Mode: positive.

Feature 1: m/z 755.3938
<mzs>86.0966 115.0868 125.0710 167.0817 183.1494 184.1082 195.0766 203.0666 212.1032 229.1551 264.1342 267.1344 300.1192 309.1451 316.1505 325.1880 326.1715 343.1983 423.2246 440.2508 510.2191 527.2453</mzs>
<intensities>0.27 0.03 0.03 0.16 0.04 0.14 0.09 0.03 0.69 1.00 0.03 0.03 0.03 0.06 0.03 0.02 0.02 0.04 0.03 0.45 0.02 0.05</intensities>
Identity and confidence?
Likely formula C33H54N8O12 ([M+H]+, ion C33H55N8O12+). RT = 2.5 min.
Peaks: 86.0966 C5H12N+; 167.0817 C8H11N2O2+; 184.1082 C8H14N3O2+; 195.0766 C9H11N2O3+; 212.1032 C9H14N3O3+; 229.1551 C11H21N2O3+

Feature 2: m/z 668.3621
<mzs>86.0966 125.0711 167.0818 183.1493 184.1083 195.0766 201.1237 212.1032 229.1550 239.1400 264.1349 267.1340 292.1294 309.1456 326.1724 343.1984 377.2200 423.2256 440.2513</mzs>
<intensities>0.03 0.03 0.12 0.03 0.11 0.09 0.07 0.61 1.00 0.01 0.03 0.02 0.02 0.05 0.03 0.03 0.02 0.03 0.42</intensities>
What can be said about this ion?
Likely formula C30H49N7O10 ([M+H]+, ion C30H50N7O10+). RT = 2.5 min.
Peaks: 167.0818 C8H11N2O2+; 184.1083 C8H14N3O2+; 195.0766 C9H11N2O3+; 201.1237 C9H17N2O3+; 212.1032 C9H14N3O3+; 229.1550 C11H21N2O3+

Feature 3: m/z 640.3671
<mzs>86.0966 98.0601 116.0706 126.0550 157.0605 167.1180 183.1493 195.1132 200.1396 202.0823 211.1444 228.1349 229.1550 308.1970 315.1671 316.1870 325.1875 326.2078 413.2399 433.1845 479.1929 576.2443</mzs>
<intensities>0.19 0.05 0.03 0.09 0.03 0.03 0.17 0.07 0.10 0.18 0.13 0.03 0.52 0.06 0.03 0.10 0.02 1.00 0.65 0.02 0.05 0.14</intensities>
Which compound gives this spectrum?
Likely formula C29H49N7O9 ([M+H]+, ion C29H50N7O9+). Likely class: Polypeptides. RT = 2.5 min.
Peaks: 86.0966 C5H12N+; 98.0601 C5H8NO+; 126.0550 C6H8NO2+; 183.1493 C10H19N2O+; 195.1132 C10H15N2O2+; 200.1396 C9H18N3O2+; 202.0823 C7H12N3O4+; 211.1444 C11H19N2O2+; 229.1550 C11H21N2O3+; 308.1970 C16H26N3O3+; 413.2399 C19H33N4O6+

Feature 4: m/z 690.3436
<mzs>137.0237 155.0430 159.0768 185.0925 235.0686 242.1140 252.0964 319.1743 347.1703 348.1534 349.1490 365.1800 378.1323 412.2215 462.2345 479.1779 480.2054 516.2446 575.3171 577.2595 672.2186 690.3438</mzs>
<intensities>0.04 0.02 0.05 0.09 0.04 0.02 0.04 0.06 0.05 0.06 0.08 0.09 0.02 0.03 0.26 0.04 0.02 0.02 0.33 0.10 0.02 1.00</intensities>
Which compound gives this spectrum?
Likely formula C30H49N7O10 ([M+Na]+, ion C30H49N7NaO10+). RT = 2.5 min.
Peaks: 137.0237 C7H5O3+; 155.0430 C4H8N2NaO3+; 159.0768 C6H11N2O3+; 185.0925 C8H13N2O3+; 690.3438 precursor

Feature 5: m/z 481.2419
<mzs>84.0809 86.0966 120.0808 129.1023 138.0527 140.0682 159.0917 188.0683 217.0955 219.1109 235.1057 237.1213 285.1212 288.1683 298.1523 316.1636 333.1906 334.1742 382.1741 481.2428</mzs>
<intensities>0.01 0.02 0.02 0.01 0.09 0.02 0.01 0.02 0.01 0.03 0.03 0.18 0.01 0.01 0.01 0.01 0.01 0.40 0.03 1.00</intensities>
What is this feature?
Likely formula C24H34N4O5 ([M+Na]+, ion C24H34N4NaO5+). Likely class: Polypeptides. RT = 2.5 min.
Candidates for C24H34N4O5 [M+Na]+, with the chance of each: CC(C)C(N)C(=O)N1CCCC1C(=O)N1CCCC1C(=O)NC(Cc1ccccc1)C(=O)O (in silico): 0.22; other: 0.78
Peaks: 86.0966 C5H12N+; 120.0808 C8H10N+; 138.0527 C5H9NNaO2+; 140.0682 C5H11NNaO2+; 188.0683 C9H11NNaO2+; 219.1109 C10H16N2NaO2+; 235.1057 C10H16N2NaO3+; 237.1213 C10H18N2NaO3+; 334.1742 C15H25N3NaO4+; 382.1741 C19H25N3NaO4+; 481.2428 precursor

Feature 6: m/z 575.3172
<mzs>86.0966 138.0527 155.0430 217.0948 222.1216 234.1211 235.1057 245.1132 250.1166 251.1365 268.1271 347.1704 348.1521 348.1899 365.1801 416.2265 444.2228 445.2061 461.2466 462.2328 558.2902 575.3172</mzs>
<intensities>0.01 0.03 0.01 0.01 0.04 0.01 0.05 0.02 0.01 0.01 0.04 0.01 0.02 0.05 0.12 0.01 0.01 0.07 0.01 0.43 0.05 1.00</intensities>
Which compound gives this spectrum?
Likely formula C26H44N6O7 ([M+Na]+, ion C26H44N6NaO7+). RT = 2.5 min.
Candidates for C26H44N6O7 [M+Na]+, with the chance of each: CCC(C)C(NC(=O)C(N)CC(N)=O)C(=O)N1CCCC1C(=O)N1CCCC1C(=O)NC(CC(C)C)C(=O)O: 0.43; CCC(C)C(NC(=O)C1CCCN1C(=O)C1CCCN1C(=O)C(NC(=O)C(N)CC(N)=O)C(C)CC)C(=O)O (in silico): 0.03; other: 0.54
Peaks: 138.0527 C5H9NNaO2+; 222.1216 C9H17N3NaO2+; 235.1057 C10H16N2NaO3+; 268.1271 C10H19N3NaO4+; 445.2061 C20H30N4NaO6+; 558.2902 C26H41N5NaO7+; 575.3172 precursor

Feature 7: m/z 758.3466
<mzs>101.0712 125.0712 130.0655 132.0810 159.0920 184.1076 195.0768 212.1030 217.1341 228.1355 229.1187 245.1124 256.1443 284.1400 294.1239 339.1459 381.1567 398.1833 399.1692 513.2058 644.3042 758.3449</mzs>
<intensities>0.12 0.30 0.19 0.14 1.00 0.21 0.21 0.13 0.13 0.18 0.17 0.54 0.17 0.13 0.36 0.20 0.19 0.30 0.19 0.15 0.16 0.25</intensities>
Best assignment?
Likely formula C34H47N9O11 ([M+H]+, ion C34H48N9O11+). Likely class: Polypeptides. RT = 2.5 min.
Candidates for C34H47N9O11 [M+H]+, with the chance of each: CC(C)C(NC(=O)C(CCC(N)=O)NC(=O)C(CC(=O)O)NC(=O)C(Cc1c[nH]c2ccccc12)NC(=O)C1CCCN1C(=O)C(N)CC(N)=O)C(=O)O (in silico): 0.22; other: 0.78
Peaks: 101.0712 C4H9N2O+; 125.0712 C6H9N2O+; 130.0655 C9H8N+; 132.0810 C9H10N+; 159.0920 C10H11N2+; 184.1076 C8H14N3O2+; 195.0768 C9H11N2O3+; 212.1030 C9H14N3O3+; 217.1341 C13H17N2O+; 228.1355 C10H18N3O3+; 256.1443 C15H18N3O+; 284.1400 C16H18N3O2+; 294.1239 C17H16N3O2+; 644.3042 C30H42N7O9+; 758.3449 precursor

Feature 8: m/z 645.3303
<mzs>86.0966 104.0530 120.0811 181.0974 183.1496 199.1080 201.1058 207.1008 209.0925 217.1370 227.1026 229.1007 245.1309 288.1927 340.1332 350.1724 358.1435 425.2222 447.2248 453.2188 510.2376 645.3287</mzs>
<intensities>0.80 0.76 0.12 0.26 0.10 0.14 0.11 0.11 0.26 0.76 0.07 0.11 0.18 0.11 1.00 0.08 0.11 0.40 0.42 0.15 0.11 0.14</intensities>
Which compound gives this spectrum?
Likely formula C28H48N6O9S ([M+H]+, ion C28H49N6O9S+). Likely class: Polypeptides. RT = 2.5 min.
Candidates for C28H48N6O9S [M+H]+, with the chance of each: CCC(C)C(NC(=O)C(CCSC)NC(=O)C1CCCN1C(=O)C(N)CCC(=O)O)C(=O)NCC(=O)NC(C(=O)O)C(C)C: 0.30; CSCCC(NC(=O)C1CCCN1C(=O)C(N)CCC(=O)O)C(=O)NC(CC(C)C)C(=O)NCC(=O)NC(C(=O)O)C(C)C (in silico): 0.06; other: 0.64
Peaks: 86.0966 C5H12N+; 104.0530 C4H10NS+; 120.0811 C8H10N+; 181.0974 C9H13N2O2+; 183.1496 C10H19N2O+; 199.1080 C9H15N2O3+; 201.1058 C9H17N2OS+; 209.0925 C10H13N2O3+; 217.1370 C10H21N2OS+; 227.1026 C10H15N2O4+; 288.1927 C13H26N3O4+; 350.1724 C17H24N3O5+; 358.1435 C15H24N3O5S+; 510.2376 C23H36N5O6S+; 645.3287 precursor

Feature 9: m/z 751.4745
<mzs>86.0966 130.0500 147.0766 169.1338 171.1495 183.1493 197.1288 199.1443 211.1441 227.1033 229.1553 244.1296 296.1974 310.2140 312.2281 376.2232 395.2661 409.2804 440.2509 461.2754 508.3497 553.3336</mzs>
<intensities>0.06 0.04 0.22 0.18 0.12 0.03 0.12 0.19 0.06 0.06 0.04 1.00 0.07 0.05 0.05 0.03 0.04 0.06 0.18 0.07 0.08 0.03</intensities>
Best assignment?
Likely formula C36H62N8O9 ([M+H]+, ion C36H63N8O9+). Likely class: Carboxylic acids and derivatives. RT = 2.6 min.
Peaks: 86.0966 C5H12N+; 130.0500 C5H8NO3+; 147.0766 C5H11N2O3+; 169.1338 C9H17N2O+; 171.1495 C9H19N2O+; 197.1288 C10H17N2O2+; 199.1443 C10H19N2O2+; 211.1441 C11H19N2O2+; 229.1553 C11H21N2O3+; 296.1974 C15H26N3O3+; 310.2140 C16H28N3O3+; 312.2281 C16H30N3O3+; 440.2509 C20H34N5O6+

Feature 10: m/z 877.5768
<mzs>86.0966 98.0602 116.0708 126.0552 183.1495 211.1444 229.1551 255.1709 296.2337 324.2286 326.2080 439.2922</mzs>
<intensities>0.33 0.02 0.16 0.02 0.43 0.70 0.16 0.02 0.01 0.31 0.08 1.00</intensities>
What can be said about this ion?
Composition C44H77N8O10+; not identified further. RT = 2.6 min.
Peaks: 86.0966 C5H12N+; 116.0708 C5H10NO2+; 183.1495 C10H19N2O+; 211.1444 C11H19N2O2+; 229.1551 C11H21N2O3+; 324.2286 C17H30N3O3+

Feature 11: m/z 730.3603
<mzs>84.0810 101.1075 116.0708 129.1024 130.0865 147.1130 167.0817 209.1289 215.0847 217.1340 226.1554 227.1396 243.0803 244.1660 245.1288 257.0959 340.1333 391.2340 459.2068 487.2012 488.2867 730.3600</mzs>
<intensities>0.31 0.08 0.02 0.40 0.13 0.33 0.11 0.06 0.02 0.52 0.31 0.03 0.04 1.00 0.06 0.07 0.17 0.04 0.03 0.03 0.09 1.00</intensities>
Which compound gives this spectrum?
Likely formula C35H51N7O8S ([M+H]+, ion C35H52N7O8S+). Likely class: Carboxylic acids and derivatives. RT = 2.6 min.
Peaks: 84.0810 C5H10N+; 101.1075 C5H13N2+; 129.1024 C6H13N2O+; 130.0865 C6H12NO2+; 147.1130 C6H15N2O2+; 167.0817 C8H11N2O2+; 209.1289 C11H17N2O2+; 217.1340 C13H17N2O+; 226.1554 C11H20N3O2+; 244.1660 C11H22N3O3+; 245.1288 C14H17N2O2+; 730.3600 precursor

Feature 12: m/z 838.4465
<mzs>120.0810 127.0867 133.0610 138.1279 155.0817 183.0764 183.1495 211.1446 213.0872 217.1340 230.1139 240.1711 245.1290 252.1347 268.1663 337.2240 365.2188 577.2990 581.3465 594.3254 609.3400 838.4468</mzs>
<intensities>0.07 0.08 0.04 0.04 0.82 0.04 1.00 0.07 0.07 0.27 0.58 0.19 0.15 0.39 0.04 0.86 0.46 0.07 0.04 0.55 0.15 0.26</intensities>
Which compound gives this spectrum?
Likely formula C41H59N9O10 ([M+H]+, ion C41H60N9O10+). Likely class: Peptidomimetics. RT = 2.6 min.
Candidates for C41H59N9O10 [M+H]+, with the chance of each: CCC(C)C(NC(=O)C1CCCN1C(=O)CNC(=O)C1CCCN1C(=O)C(Cc1ccccc1)NC(=O)C1CCCN1)C(=O)N1CCCC1C(=O)NC(CC(N)=O)C(=O)O: 0.45; CC(C)CC(NC(=O)C1CCCN1C(=O)CNC(=O)C1CCCN1C(=O)C(Cc1ccccc1)NC(=O)C1CCCN1)C(=O)N1CCCC1C(=O)NC(CC(N)=O)C(=O)O (in silico): 0.04; other: 0.51
Peaks: 120.0810 C8H10N+; 127.0867 C6H11N2O+; 133.0610 C4H9N2O3+; 155.0817 C7H11N2O2+; 183.0764 C8H11N2O3+; 183.1495 C10H19N2O+; 211.1446 C11H19N2O2+; 213.0872 C9H13N2O4+; 217.1340 C13H17N2O+; 240.1711 C12H22N3O2+; 245.1290 C14H17N2O2+; 252.1347 C12H18N3O3+; 268.1663 C13H22N3O3+; 838.4468 precursor

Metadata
Organism or sample type: Bacillus subtilis
MS platform: Q Exactive
Preparation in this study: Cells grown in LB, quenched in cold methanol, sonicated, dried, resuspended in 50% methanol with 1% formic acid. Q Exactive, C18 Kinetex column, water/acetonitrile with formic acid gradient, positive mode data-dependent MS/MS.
Dataset: Bacillus-Fungus interaction IV
Repository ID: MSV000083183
